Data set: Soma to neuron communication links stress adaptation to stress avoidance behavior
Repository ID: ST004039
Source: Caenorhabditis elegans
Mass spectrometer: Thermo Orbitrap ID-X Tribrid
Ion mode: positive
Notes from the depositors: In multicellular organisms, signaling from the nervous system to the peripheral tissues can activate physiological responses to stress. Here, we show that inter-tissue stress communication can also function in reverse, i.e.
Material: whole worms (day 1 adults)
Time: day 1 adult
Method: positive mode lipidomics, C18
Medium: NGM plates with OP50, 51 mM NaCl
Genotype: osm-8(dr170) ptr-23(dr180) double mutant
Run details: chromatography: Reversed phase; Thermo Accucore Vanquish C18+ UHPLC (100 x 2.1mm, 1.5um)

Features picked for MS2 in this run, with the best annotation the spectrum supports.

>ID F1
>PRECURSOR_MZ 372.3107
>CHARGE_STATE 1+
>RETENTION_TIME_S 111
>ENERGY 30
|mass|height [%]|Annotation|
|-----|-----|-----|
|85.0282|94|C4H5O2+|
|88.1123|23|C5H14N+|
|109.0645|11|C7H9O+|
|128.9835|10||
|191.8309|11||
|313.2363|19|C18H33O4+ loss of C3H9N|
|372.3102|100|C21H42NO4+ (precursor)|
The ion is C21H42NO4+. Class: Fatty Acyls.

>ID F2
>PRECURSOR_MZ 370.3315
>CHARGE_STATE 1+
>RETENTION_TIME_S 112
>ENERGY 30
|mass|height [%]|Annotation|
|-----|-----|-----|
|88.1119|100|C5H14N+|
|109.1015|58|C8H13+|
|117.0668|41||
|225.8826|42||
|256.8730|44||
The ion is C22H44NO3+.

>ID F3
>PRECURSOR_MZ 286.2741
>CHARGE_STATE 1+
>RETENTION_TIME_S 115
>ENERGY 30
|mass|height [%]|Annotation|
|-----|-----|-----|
|57.0699|8|C4H9+|
|58.0801|6||
|95.0861|6|C7H11+|
|109.1012|7|C8H13+|
|151.1486|8|C11H19+|
|174.0314|30||
|230.0938|46||
|238.2521|10|C16H32N+ loss of CH4O2|
|250.2541|8||
|268.2638|100|C17H34NO+ loss of H2O|
|269.2114|5||
|270.0594|6||
Ion C17H36NO2+, likely [M+H]+ of C17H35NO2; structure open.

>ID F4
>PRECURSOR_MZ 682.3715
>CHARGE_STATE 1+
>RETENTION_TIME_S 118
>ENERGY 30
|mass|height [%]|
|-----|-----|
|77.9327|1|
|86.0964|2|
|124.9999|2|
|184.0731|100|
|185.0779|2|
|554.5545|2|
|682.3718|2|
Unknown.

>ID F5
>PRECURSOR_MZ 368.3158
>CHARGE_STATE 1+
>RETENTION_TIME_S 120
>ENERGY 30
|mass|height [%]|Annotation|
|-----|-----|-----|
|55.0343|12||
|88.1121|18|C5H14N+|
|102.1279|28|C6H16N+|
|123.0412|10||
|209.0767|12||
|368.3165|100|C22H42NO3+ (precursor)|
The ion is C22H42NO3+.

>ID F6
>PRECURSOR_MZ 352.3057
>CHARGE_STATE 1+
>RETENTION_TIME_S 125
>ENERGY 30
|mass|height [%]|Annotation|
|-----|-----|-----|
|71.0857|22|C5H11+|
|74.0963|100||
|89.0598|36||
|93.0985|21||
|97.0648|28|C6H9O+|
|98.9943|23||
|109.1011|37|C8H13+|
|117.0267|21||
|133.0862|34||
|195.1228|43|C8H19O5+|
|253.1130|24||
|256.2228|24||
The ion is C18H42NO5+. Class: Organooxygen compounds.

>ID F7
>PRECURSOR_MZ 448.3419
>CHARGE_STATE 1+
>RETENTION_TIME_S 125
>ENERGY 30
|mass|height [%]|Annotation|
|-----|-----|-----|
|60.0810|17|C3H10N+|
|69.0696|16|C5H9+|
|85.0285|49|C4H5O2+|
|88.1121|31|C5H14N+|
|95.0856|19|C7H11+|
|97.0642|20|C6H9O+|
|99.0439|16|C5H7O2+|
|135.1161|18|C10H15+|
|448.3394|100|C27H46NO4+ (precursor)|
The ion is C27H46NO4+.

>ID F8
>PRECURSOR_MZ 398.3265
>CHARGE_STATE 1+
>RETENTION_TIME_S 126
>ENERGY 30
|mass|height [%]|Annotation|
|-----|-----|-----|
|53.0190|9||
|57.0699|13|C4H9+|
|60.0809|14|C3H10N+|
|83.0856|14|C6H11+|
|85.0282|95|C4H5O2+|
|199.0730|16||
|339.2548|10||
|398.3269|100|C23H44NO4+ (precursor)|
The ion is C23H44NO4+. Class: Fatty Acyls.

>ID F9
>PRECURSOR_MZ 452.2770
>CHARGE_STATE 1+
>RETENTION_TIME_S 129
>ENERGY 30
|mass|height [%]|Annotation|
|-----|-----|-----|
|57.0334|5|C3H5O+|
|69.0698|5|C5H9+|
|94.9321|5||
|95.0860|6|C7H11+|
|121.1011|5|C9H13+|
|184.0745|8|C12H10NO+|
|311.2582|100|C19H35O3+|
The ion is C21H43NO7P+. Class: Glycerophospholipids.

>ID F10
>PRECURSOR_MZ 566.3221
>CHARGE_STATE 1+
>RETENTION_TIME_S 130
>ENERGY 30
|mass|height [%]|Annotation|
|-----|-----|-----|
|86.0963|13|C5H12N+|
|104.1068|32|C5H14NO+|
|143.9765|4||
|146.9814|18|C2H5NaO4P+|
|184.0734|100||
|270.2792|4|C17H36NO+|
|288.2880|6||
|288.8530|4||
|507.2492|56||
The ion is C28H50NNaO7P+. Class: Glycerophospholipids.

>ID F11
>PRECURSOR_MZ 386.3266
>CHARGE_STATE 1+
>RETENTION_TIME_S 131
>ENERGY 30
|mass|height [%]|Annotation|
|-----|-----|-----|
|58.9114|6||
|60.0808|10|C3H10N+|
|85.0283|78|C4H5O2+|
|86.9824|8||
|88.1122|10|C5H14N+|
|93.0185|7|C2H5O4+|
|327.2540|13||
|331.1288|14||
|337.7296|7||
|386.3260|100|C22H44NO4+ (precursor)|
The ion is C22H44NO4+. Class: Fatty Acyls.

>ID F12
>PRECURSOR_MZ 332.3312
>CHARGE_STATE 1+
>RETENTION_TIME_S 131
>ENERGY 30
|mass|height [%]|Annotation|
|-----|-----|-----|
|58.0650|2|C3H8N+|
|91.0543|8|C7H7+|
|101.0588|2||
|169.0853|2||
|240.2680|12|C16H34N+ loss of C7H8|
|332.3309|100|C23H42N+ (precursor)|
The ion is C23H42N+. Class: Benzene and substituted derivatives.

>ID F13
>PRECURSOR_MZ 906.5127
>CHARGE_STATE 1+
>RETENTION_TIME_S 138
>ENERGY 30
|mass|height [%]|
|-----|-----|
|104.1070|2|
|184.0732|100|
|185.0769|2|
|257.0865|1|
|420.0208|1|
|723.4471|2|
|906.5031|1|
Not annotated.

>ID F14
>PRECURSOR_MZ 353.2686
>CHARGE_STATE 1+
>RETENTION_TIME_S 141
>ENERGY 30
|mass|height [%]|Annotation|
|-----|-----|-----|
|97.1013|100|C7H13+|
|109.1006|99|C8H13+|
|123.0804|96|C8H11O+|
|123.1167|90|C9H15+|
|254.8341|74||
The ion is C21H37O4+.
Chance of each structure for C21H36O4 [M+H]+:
CCC=CC(CC)CC(C)=CC1(CC)CC(CC)C(CC(=O)O)OO1 (0.09)
CCC=CC(CC)CC(C)CC1(CC)C=C(CC)C(CC(=O)O)OO1 (0.04)
none of these (0.87)

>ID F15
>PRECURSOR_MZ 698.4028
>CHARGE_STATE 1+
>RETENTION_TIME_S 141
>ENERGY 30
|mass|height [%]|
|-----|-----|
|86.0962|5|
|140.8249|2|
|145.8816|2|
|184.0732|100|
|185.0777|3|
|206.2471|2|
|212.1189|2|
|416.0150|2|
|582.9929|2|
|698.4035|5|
Unassigned.

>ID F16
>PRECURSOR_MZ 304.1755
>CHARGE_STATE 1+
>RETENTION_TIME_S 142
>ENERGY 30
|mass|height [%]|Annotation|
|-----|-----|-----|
|97.0649|100|C6H9O+|
|101.0984|61||
|113.0598|86|C6H9O2+|
|268.7430|73||
The ion is C14H26NO6+.
Chance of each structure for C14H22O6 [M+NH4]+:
C=C(C)C(=O)OCCOCCOCCOC(=O)C(=C)C (0.45)
none of these (0.55)

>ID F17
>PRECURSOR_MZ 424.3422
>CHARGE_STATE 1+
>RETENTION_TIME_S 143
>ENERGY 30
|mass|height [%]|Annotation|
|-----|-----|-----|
|58.0232|5||
|60.0808|8|C3H10N+|
|69.0699|7|C5H9+|
|85.0283|81|C4H5O2+|
|95.0857|5|C7H11+|
|97.1013|7|C7H13+|
|278.2780|5||
|424.3421|100|C25H46NO4+ (precursor)|
The ion is C25H46NO4+. Class: Fatty Acyls.

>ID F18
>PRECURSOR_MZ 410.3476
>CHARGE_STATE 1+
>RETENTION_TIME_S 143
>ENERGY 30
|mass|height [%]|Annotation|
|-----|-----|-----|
|57.0699|48|C4H9+|
|60.0630|18||
|65.0808|19||
|71.0856|55|C5H11+|
|83.0857|43|C6H11+|
|85.1009|100|C6H13+|
|89.0597|55||
|101.0593|26|C5H9O2+|
|133.0860|32||
|134.9921|17||
|195.1227|21|C8H19O5+|
|211.1358|19||
Ion C21H48NO6+, likely [M+NH4]+ of C21H44O6; structure open. Class: Organooxygen compounds.
Chance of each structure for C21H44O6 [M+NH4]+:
CCCCCCCCCCOCC(C)OCCOCCOCCOCCO (in silico) (0.09)
CCCCCCCCCCOCCCOCCOCCOCCOCCO (in silico) (0.05)
none of these (0.86)

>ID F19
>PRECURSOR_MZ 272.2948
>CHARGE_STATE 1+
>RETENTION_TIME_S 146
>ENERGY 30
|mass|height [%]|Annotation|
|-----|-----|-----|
|65.0181|5||
|97.1009|6|C7H13+|
|111.0440|9||
|162.1757|5||
|167.1069|13||
|194.0853|5||
|209.1175|10||
|254.2844|100|C17H36N+ loss of H2O|
|255.1205|8||
|272.2944|13|C17H38NO+ (precursor)|
Ion C17H38NO+, likely [M+H]+ of C17H37NO; structure open.

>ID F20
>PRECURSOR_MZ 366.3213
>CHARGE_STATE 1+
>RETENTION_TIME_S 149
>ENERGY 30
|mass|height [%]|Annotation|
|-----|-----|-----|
|50.9694|28||
|57.0699|55|C4H9+|
|71.0856|100|C5H11+|
|83.0858|38|C6H11+|
|85.1011|81|C6H13+|
|89.0594|46||
|97.0646|31|C6H9O+|
|133.0860|44||
|141.1641|34|C10H21+|
|151.0957|40|C6H15O4+|
|162.0101|24||
|184.0725|23||
|214.7697|24||
|216.7716|24||
Ion C19H44NO5+, likely [M+NH4]+ of C19H40O5; structure open.
Chance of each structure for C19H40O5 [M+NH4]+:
2-[2-[2-(2-undecoxyethoxy)ethoxy]ethoxy]ethanol, CCCCCCCCCCCOCCOCCOCCOCCO (0.11)
CCCCCCCCCCOCC(C)OCCOCCOCCO (in silico) (0.06)
2-[2-[2-[2-(3-methyldecoxy)ethoxy]ethoxy]ethoxy]ethanol, CCCCCCCC(C)CCOCCOCCOCCOCCO (0.05)
2-[2-[2-[2-(4-methyldecoxy)ethoxy]ethoxy]ethoxy]ethanol, CCCCCCC(C)CCCOCCOCCOCCOCCO (0.04)
none of these (0.74)
